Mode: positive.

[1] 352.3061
MZ:80.948 rel:5
MZ:85.101 rel:21 label:C6H13+
MZ:89.060 rel:100
MZ:90.977 rel:4
MZ:107.070 rel:7 label:C4H11O3+
MZ:133.086 rel:48
MZ:151.097 rel:7 label:C6H15O4+
MZ:177.112 rel:12
MZ:195.123 rel:53 label:C8H19O5+
MZ:229.217 rel:5
MZ:335.280 rel:50 label:C18H39O5+
Identity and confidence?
Ion C18H42NO5+, likely [M+NH4]+ of C18H38O5; structure open. Class: Organooxygen compounds. Confidence 0.99. RT 10.5 min.
Structure candidates for C18H38O5 [M+NH4]+, most likely first: 2-[2-[2-(2-decoxyethoxy)ethoxy]ethoxy]ethanol, CCCCCCCCCCOCCOCCOCCOCCO 0.37 | 2-[2-[2-[2-(8-methylnonoxy)ethoxy]ethoxy]ethoxy]ethanol, CC(C)CCCCCCCOCCOCCOCCOCCO 0.05 | something else 0.58

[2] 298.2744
MZ:81.070 rel:100 label:C6H9+
MZ:83.086 rel:75 label:C6H11+
MZ:95.086 rel:67 label:C7H11+
MZ:97.101 rel:83 label:C7H13+
MZ:107.086 rel:32 label:C8H11+
MZ:109.101 rel:53 label:C8H13+
MZ:111.117 rel:45 label:C8H15+
MZ:123.117 rel:61 label:C9H15+
MZ:141.128 rel:92 label:C9H17O+
MZ:245.227 rel:59 label:C18H29+
MZ:253.253 rel:34 label:C17H33O+
MZ:263.237 rel:62 label:C18H31O+
MZ:281.248 rel:33 label:C18H33O2+
MZ:298.275 rel:83 label:C18H36NO2+ precursor
What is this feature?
The ion is C18H36NO2+. Confidence 1.00. RT 10.5 min.

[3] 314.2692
MZ:81.070 rel:21 label:C6H9+
MZ:95.086 rel:21 label:C7H11+
MZ:107.086 rel:15 label:C8H11+
MZ:109.101 rel:18 label:C8H13+
MZ:121.101 rel:16 label:C9H13+
MZ:130.160 rel:19
MZ:167.108 rel:14 label:C10H15O2+
MZ:168.110 rel:27
MZ:170.154 rel:15 label:C10H20NO+
MZ:186.149 rel:43 label:C10H20NO2+
MZ:200.164 rel:29 label:C11H22NO2+
MZ:214.180 rel:100 label:C12H24NO2+
MZ:269.194 rel:22
MZ:279.232 rel:29 label:C18H31O2+
Best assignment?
The ion is C18H36NO3+. Confidence 1.00. RT 10.4 min.

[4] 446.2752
MZ:101.060 rel:9 label:C5H9O2+
MZ:111.044 rel:21 label:C6H7O2+
MZ:129.055 rel:18 label:C6H9O3+
MZ:147.065 rel:10 label:C6H11O4+
MZ:179.107 rel:4 label:C11H15O2+
MZ:197.117 rel:5 label:C11H17O3+
MZ:215.128 rel:55 label:C11H19O4+
MZ:283.191 rel:4 label:C16H27O4+
MZ:301.201 rel:5 label:C16H29O5+
MZ:429.249 rel:100 label:C22H37O8+
Best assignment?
The ion is C22H40NO8+. Confidence 1.00. RT 10.3 min.

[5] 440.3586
MZ:85.101 rel:23 label:C6H13+
MZ:89.060 rel:100 label:C4H9O2+
MZ:133.086 rel:48 label:C6H13O3+
MZ:177.112 rel:14 label:C8H17O4+
MZ:229.216 rel:9 label:C14H29O2+
MZ:283.175 rel:13 label:C12H27O7+
MZ:423.332 rel:22 label:C22H47O7+
Annotation?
Ion C22H50NO7+, likely [M+NH4]+ of C22H46O7; structure open. Confidence 1.00. RT 10.4 min.
Structure candidates for C22H46O7 [M+NH4]+, most likely first: CCCCCCCCCCOCCOCCOCCOCCOCCOCCO 0.45 | CC(C)CCCCCCCOCCOCCOCCOCCOCCOCCO 0.06 | something else 0.49

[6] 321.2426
MZ:93.070 rel:37 label:C7H9+
MZ:95.086 rel:45 label:C7H11+
MZ:107.086 rel:60 label:C8H11+
MZ:109.101 rel:55 label:C8H13+
MZ:121.101 rel:58 label:C9H13+
MZ:123.081 rel:58 label:C8H11O+
MZ:123.117 rel:43 label:C9H15+
MZ:147.117 rel:27 label:C11H15+
MZ:149.133 rel:100 label:C11H17+
MZ:175.148 rel:58 label:C13H19+
MZ:221.154 rel:74 label:C14H21O2+
MZ:285.221 rel:48 label:C20H29O+
MZ:303.232 rel:88 label:C20H31O2+
MZ:321.242 rel:40 label:C20H33O3+ precursor
What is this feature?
Ion C20H33O3+, likely [M+H]+ of C20H32O3; structure open. Confidence 0.82. RT 10.3 min.

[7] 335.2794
MZ:80.948 rel:22
MZ:81.070 rel:11 label:C6H9+
MZ:83.086 rel:7 label:C6H11+
MZ:85.101 rel:27 label:C6H13+
MZ:89.060 rel:100
MZ:95.086 rel:9 label:C7H11+
MZ:107.070 rel:8 label:C4H11O3+
MZ:109.101 rel:9 label:C8H13+
MZ:121.101 rel:8 label:C9H13+
MZ:133.086 rel:43
MZ:195.123 rel:26 label:C8H19O5+
MZ:246.230 rel:9
MZ:264.241 rel:18
MZ:281.267 rel:11
Best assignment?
Ion C18H39O5+, likely [M+H]+ of C18H38O5; structure open. Confidence 0.96. RT 10.5 min.
Structure candidates for C18H38O5 [M+H]+, most likely first: 2-[2-[2-(2-decoxyethoxy)ethoxy]ethoxy]ethanol, CCCCCCCCCCOCCOCCOCCOCCO 0.30 | 2-[2-[2-[2-(3-methylnonoxy)ethoxy]ethoxy]ethoxy]ethanol, CCCCCCC(C)CCOCCOCCOCCOCCO 0.07 | 2-[2-[2-[2-(8-methylnonoxy)ethoxy]ethoxy]ethoxy]ethanol, CC(C)CCCCCCCOCCOCCOCCOCCO 0.06 | 2-[2-[2-[2-(7-methylnonoxy)ethoxy]ethoxy]ethoxy]ethanol, CCC(C)CCCCCCOCCOCCOCCOCCO 0.03 | something else 0.54

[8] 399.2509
MZ:83.086 rel:22 label:C6H11+
MZ:98.984 rel:16 label:H4O4P+
MZ:101.096 rel:24 label:C6H13O+ (piece *CCOCCCC)
MZ:125.000 rel:6 label:C2H6O4P+
MZ:143.011 rel:17 label:C2H8O5P+
MZ:199.073 rel:100 label:C6H16O5P+
MZ:299.162 rel:41 label:C12H28O6P+ (piece *OP(=O)(OCCOCCCC)OCCOCCCC)
MZ:399.251 rel:7 label:C18H40O7P+ precursor
Best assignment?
[M+H]+ of Tri(butoxyethyl)phosphate (C18H39O7P); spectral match. CCCCOCCOP(=O)(OCCOCCCC)OCCOCCCC No standard was run, so an isomer is possible. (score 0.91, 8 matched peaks). RT 10.5 min.

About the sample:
Source given for the study: environmental samples
Acquired on: Q Exactive
This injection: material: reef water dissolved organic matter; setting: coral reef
Project: Moorea2021 Diel PearlJam Recharge
Tags: Coral reefs, DOM
